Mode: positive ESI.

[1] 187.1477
#1 mz[57.0702]=4 "C4H9+"
#2 mz[83.0853]=5 "C6H11+"
#3 mz[88.0214]=19
#4 mz[105.0696]=12 "C8H9+"
#5 mz[119.0853]=3
#6 mz[131.0852]=56 "C10H11+"
#7 mz[143.0244]=4
#8 mz[145.1009]=96 "C11H13+"
#9 mz[152.0303]=4
#10 mz[187.1477]=100 "C14H19+ (precursor)"
Identity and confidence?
The ion is C14H19+. (p = 1.00). Eluted at 178 s.

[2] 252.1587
#1 mz[87.0157]=4
#2 mz[116.1488]=4
#3 mz[206.1533]=53 "C13H20NO+"
#4 mz[234.1482]=46 "C14H20NO2+"
#5 mz[252.1590]=100 "C14H22NO3+ (precursor)"
Identity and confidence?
The ion is C14H22NO3+. (p = 0.98). Eluted at 183 s.
Ranked candidates for C14H21NO3 [M+H]+: CCN1C(=O)C2C3CC4C(OC1(C(C)C)C42)C3O 0.08; 5-octyl-1-oxidopyridin-1-ium-2-carboxylic acid, CCCCCCCCc1ccc(C(=O)O)[n+]([O-])c1 0.06; CCCCN1CCC2C=CCC(C(=O)O)C2C1=O 0.04; something else 0.82

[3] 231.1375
#1 mz[80.8759]=4
#2 mz[105.0703]=6 "C8H9+"
#3 mz[143.0855]=6 "C11H11+"
#4 mz[161.1327]=18 "C12H17+"
#5 mz[171.1167]=8 "C13H15+"
#6 mz[185.1326]=27 "C14H17+"
#7 mz[189.1269]=100 "C13H17O+"
#8 mz[190.1295]=6
#9 mz[203.1440]=17
#10 mz[231.1373]=67 "C15H19O2+ (precursor)"
Annotation?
The ion is C15H19O2+. (p = 1.00). Eluted at 179 s.

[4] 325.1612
#1 mz[71.0869]=4
#2 mz[71.9199]=4
#3 mz[263.1613]=100 "C14H24NaO3+"
#4 mz[307.1504]=19 "C15H24NaO5+"
#5 mz[308.0894]=7
#6 mz[325.1635]=24 "C15H26NaO6+ (precursor)"
Which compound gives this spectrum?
The ion is C15H26NaO6+. (p = 0.94). Eluted at 176 s.

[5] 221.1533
#1 mz[93.0696]=17 "C7H9+"
#2 mz[105.0699]=18 "C8H9+"
#3 mz[119.0853]=34 "C9H11+"
#4 mz[121.1011]=23 "C9H13+"
#5 mz[133.1009]=19 "C10H13+"
#6 mz[159.1166]=21 "C12H15+"
#7 mz[161.1321]=100 "C12H17+"
#8 mz[175.1469]=20 "C13H19+"
#9 mz[203.1417]=23
#10 mz[221.1518]=25 "C14H21O2+ (precursor)"
Annotation?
C14H21O2+; most likely C14H20O2 as [M+H]+. No structure assigned. (p = 0.84). Eluted at 177 s.

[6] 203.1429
#1 mz[119.0853]=55 "C9H11+"
#2 mz[120.0882]=3
#3 mz[144.0929]=3
#4 mz[145.1004]=4
#5 mz[157.1007]=4 "C12H13+"
#6 mz[159.1165]=100 "C12H15+"
#7 mz[160.1201]=7
#8 mz[185.1322]=9 "C14H17+"
#9 mz[203.1423]=38 "C14H19O+ (precursor)"
Identity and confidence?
The ion is C14H19O+. May be an in-source fragment. (p = 0.99). Eluted at 176 s.

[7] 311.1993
#1 mz[105.0698]=7 "C8H9+"
#2 mz[133.1006]=6 "C10H13+"
#3 mz[157.1015]=7 "C12H13+"
#4 mz[159.1169]=7 "C12H15+"
#5 mz[169.1010]=6 "C13H13+"
#6 mz[183.1163]=9 "C14H15+"
#7 mz[239.1792]=15 "C18H23+"
#8 mz[251.1777]=11
#9 mz[293.1896]=8 "C21H25O+"
#10 mz[311.1996]=100 "C21H27O2+ (precursor)"
Which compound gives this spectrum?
The ion is C21H27O2+. (p = 1.00). Eluted at 180 s.

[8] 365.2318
#1 mz[157.1007]=13 "C12H13+"
#2 mz[159.1165]=12 "C12H15+"
#3 mz[239.1791]=16 "C18H23+"
#4 mz[251.1786]=15 "C19H23+"
#5 mz[293.1891]=12 "C21H25O+"
#6 mz[311.1995]=100 "C21H27O2+"
#7 mz[312.2023]=13
#8 mz[329.2103]=26 "C21H29O3+"
#9 mz[347.2214]=27 "C21H31O4+"
#10 mz[365.2316]=35 "C21H33O5+ (precursor)"
What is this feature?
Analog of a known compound (CC(CCC(=O)O)C1CCC2C3C(=O)C(O)C4CC(O)CCC4(C)C3CCC12C); mass difference -42.0470, -C3H6. So [M+H]+ of C21H32O5. The link is tentative. Eluted at 182 s.

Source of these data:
Sample origin: Rattus
MS platform: Q Exactive
Preparation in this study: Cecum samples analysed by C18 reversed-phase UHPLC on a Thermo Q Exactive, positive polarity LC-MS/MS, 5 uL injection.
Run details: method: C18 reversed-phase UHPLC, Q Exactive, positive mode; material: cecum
Title: SEED - Rat Cecum
Keywords: SEED, CMI, rat, cecum
Accession: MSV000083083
